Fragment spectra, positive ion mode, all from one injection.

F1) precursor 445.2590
57.0709:22[C4H9+] 179.0337:7[C9H7O4+] 313.1076:8 325.1807:6[C21H25O3+] 343.1909:21[C21H27O4+] 361.2011:100[C21H29O5+] 377.1971:7[C21H29O6+] 409.2355:6 427.2475:14[C26H35O5+] 445.2592:45[precursor]
Result: Best ion formula, uncertain: C26H37O6+. Retention 3.9 min.

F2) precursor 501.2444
62.9940:1 95.0861:2[C7H11+] 135.1169:1[C10H15+] 343.1886:2[C19H28NaO4+] 387.2151:13[C21H32NaO5+] 439.2457:7[C25H36NaO5+] 443.2069:2 457.2566:16[C25H38NaO6+] 483.2361:34[C26H36NaO7+] 501.2462:100[precursor]
Result: Composition C26H38NaO8+; not identified further. Another ion of the same compound would help confirm this. Retention 4.1 min.

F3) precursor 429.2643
57.0709:22[C4H9+] 95.0863:13[C7H11+] 257.1903:15[C18H25O+] 267.1743:13[C19H23O+] 285.1850:18[C19H25O2+] 327.1957:18[C21H27O3+] 345.2063:39[C21H29O4+] 393.2406:13 411.2540:23[C26H35O4+] 429.2666:100[precursor]
Result: Composition C26H37O5+; not identified further. Retention 3.9 min.

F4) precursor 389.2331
57.0709:12[C4H9+] 71.0502:6[C4H7O+] 173.0966:5[C12H13O+] 283.1699:6[C19H23O2+] 287.1644:5[C18H23O3+] 301.1804:23[C19H25O3+] 329.2120:9[C21H29O3+] 353.2115:7[C23H29O3+] 371.2215:18[C23H31O4+] 389.2325:100[precursor]
Result: Composition C23H33O5+; not identified further. Retention 4.1 min.

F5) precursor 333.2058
57.0708:20[C4H9+] 69.0707:80[C5H9+] 107.0859:11[C8H11+] 163.0756:14[C10H11O2+] 191.0701:68[C11H11O3+] 209.0806:100[C11H13O4+] 257.1899:16[C18H25O+] 265.1433:78[C15H21O4+] 315.2318:12 333.2049:41[precursor]
Result: Composition C20H29O4+; not identified further. Retention 4.1 min.

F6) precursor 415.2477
57.0708:10[C4H9+] 119.0855:9[C9H11+] 257.1901:7[C18H25O+] 327.1956:7[C21H27O3+] 331.1893:7[C20H27O4+] 369.2423:7[C24H33O3+] 379.2261:8[C25H31O3+] 397.2363:21[C25H33O4+] 397.3148:5 415.2473:100[precursor]
Result: Composition C25H35O5+; not identified further. Retention 4.1 min.

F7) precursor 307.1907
57.0709:100[C4H9+] 81.0706:20[C6H9+] 85.0655:17[C5H9O+] 93.0706:21[C7H9+] 107.0861:18[C8H11+] 127.0757:23[C7H11O2+] 191.1067:16[C12H15O2+] 249.1491:34[C15H21O3+] 289.1785:22 307.1900:40[precursor]
Result: Composition C18H27O4+; not identified further. Retention 3.8 min.

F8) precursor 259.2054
69.0707:20[C5H9+] 95.0860:29[C7H11+] 105.0702:15[C8H9+] 123.0805:16[C8H11O+] 161.0960:23[C11H13O+] 191.1429:21[C13H19O+] 203.1430:16[C14H19O+] 217.1585:13[C15H21O+] 241.1946:15[C18H25+] 259.2053:100[precursor]
Result: Composition C18H27O+; not identified further. Retention 4.0 min.

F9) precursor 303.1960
83.0500:45[C5H7O+] 93.0706:15[C7H9+] 139.0758:14[C8H11O2+] 151.1121:32[C10H15O+] 159.0807:100[C11H11O+] 217.1222:18[C14H17O2+] 235.1331:20[C14H19O3+] 257.1903:34[C18H25O+] 275.2010:31[C18H27O2+] 303.1959:72[precursor]
Result: Composition C19H27O3+; not identified further. Retention 3.8 min.

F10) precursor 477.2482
57.0708:81[C4H9+] 81.0706:18[C6H9+] 85.0654:23[C5H9O+] 105.0704:21[C8H9+] 109.0651:17[C7H9O+] 119.0856:18[C9H11+] 169.0860:100[C9H13O3+] 241.1424:21 459.2372:72[C26H35O7+] 477.2452:45[precursor]
Result: Composition C26H37O8+; not identified further. Retention 4.2 min.

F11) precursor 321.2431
67.0552:47[C5H7+] 79.0551:33[C6H7+] 81.0707:55[C6H9+] 93.0706:53[C7H9+] 95.0862:59[C7H11+] 107.0861:38[C8H11+] 121.1016:45[C9H13+] 261.2216:100[C18H29O+] 303.2318:27[C20H31O2+] 321.2423:91[precursor]
Result: Composition C20H33O3+; not identified further. Retention 4.1 min.

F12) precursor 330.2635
67.0550:63[C5H7+] 69.0706:43[C5H9+] 81.0706:83[C6H9+] 93.0704:69[C7H9+] 95.0861:55[C7H11+] 107.0859:42[C8H11+] 139.1116:58[C9H15O+] 195.1379:83 277.2158:100[C18H29O2+] 295.2267:82[C18H31O3+]
Result: Ion C18H36NO4+, likely [M+NH4]+ of C18H32O4; structure open. Retention 4.0 min.

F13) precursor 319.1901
57.0710:22 69.0710:60[C5H9+] 93.0709:19[C7H9+] 107.0866:16[C8H11+] 147.1176:16[C11H15+] 193.1232:30[C12H17O2+] 223.1336:20[C13H19O3+] 251.1288:24[C14H19O4+] 261.1491:16[C16H21O3+] 319.1916:100[precursor]
Result: Composition C19H27O4+; not identified further. Retention 4.0 min.

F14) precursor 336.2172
69.0708:91[C5H9+] 159.0806:44[C11H11O+] 193.0861:62[C11H13O3+] 215.1431:57[C15H19O+] 233.1173:100[C14H17O3+] 251.1279:53[C14H19O4+] 257.1902:54[C18H25O+] 261.1490:59[C16H21O3+] 301.1797:64[C19H25O3+] 319.1909:66[C19H27O4+]
Result: Ion C19H30NO4+, likely [M+NH4]+ of C19H26O4; structure open. Retention 3.9 min.
Possible structures for C19H26O4 [M+NH4]+ (probability): CC1CCC2C(C)CC3C4C(C)(C)OC(=O)C4(C)C(=O)C23C1=O (0.32) | elisabanolide, CC1CCC2C(C)C3CC2(C1=O)C(=O)C1(C)C(=O)OC(C)(C)C31 (0.13) | CC1CCC2(OC(=O)C3=C2C(=O)CC2C(C)(C)CCCC32C)O1 (0.04) | other (0.51)

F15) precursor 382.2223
69.0707:65[C5H9+] 109.0652:37[C7H9O+] 135.0439:39[C8H7O2+] 153.0546:42[C8H9O3+] 177.1271:33[C12H17O+] 261.1118:75 279.1222:100[C15H19O5+] 297.1329:69[C15H21O6+] 347.1849:42[C20H27O5+] 365.1959:31[C20H29O6+]
Result: Ion C20H32NO6+, likely [M+NH4]+ of C20H28O6; structure open. Retention 4.0 min.

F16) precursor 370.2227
57.0709:69[C4H9+] 93.0705:37[C7H9+] 105.0704:30[C8H9+] 107.0861:27[C8H11+] 137.0598:32[C8H9O2+] 145.1013:29[C11H13+] 147.1169:55[C11H15+] 175.1120:35[C12H15O+] 193.1226:100[C12H17O2+] 335.1851:28[C19H27O5+]
Result: Ion C19H32NO6+, likely [M+NH4]+ of C19H28O6; structure open. Retention 3.9 min.

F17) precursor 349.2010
69.0706:8[C5H9+] 95.0498:7[C6H7O+] 109.0653:11[C7H9O+] 137.0599:100[C8H9O2+] 191.0705:17[C11H11O3+] 209.0813:26[C11H13O4+] 263.1279:20[C15H19O4+] 281.1385:65[C15H21O5+] 331.1903:10[C20H27O4+] 349.2010:43[precursor]
Result: Composition C20H29O5+; not identified further. Retention 3.8 min.

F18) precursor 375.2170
71.0501:12[C4H7O+] 173.0959:5[C12H13O+] 231.1015:5[C14H15O3+] 245.1545:6[C16H21O2+] 269.1544:7[C18H21O2+] 287.1644:25[C18H23O3+] 315.1948:11[C20H27O3+] 339.1948:7[C22H27O3+] 357.2063:21[C22H29O4+] 375.2176:100[precursor]
Result: Composition C22H31O5+; not identified further. Retention 3.9 min.

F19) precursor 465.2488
71.0499:12[C4H7O+] 105.0703:12[C8H9+] 147.1168:14[C11H15+] 175.1115:14[C12H15O+] 261.1852:20[C17H25O2+] 329.1741:11[C20H25O4+] 363.1794:11[C20H27O6+] 415.2119:39[C24H31O6+] 447.2377:100[C25H35O7+] 465.2464:33[precursor]
Result: Composition C25H37O8+; not identified further. Retention 3.8 min.

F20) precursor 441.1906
81.0706:3 109.0652:6[C7H9O+] 189.1274:5[C13H17O+] 231.0656:8[C13H11O4+] 243.0653:4[C14H11O4+] 249.0757:3 285.1124:100[C17H17O4+] 303.1227:10[C17H19O5+] 405.1703:30[C25H25O5+] 423.1823:5[C25H27O6+]
Result: Best ion formula, uncertain: C25H29O7+. Retention 3.7 min.

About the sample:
Organism or sample type: Mallotus paniculatus
Acquired on: Q Exactive
Material: leaves
Extract: ethyl acetate (100%)
Method: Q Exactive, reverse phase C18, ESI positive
Title: sdiv ecometabolomics toydataset
Keywords: ecometabolomics
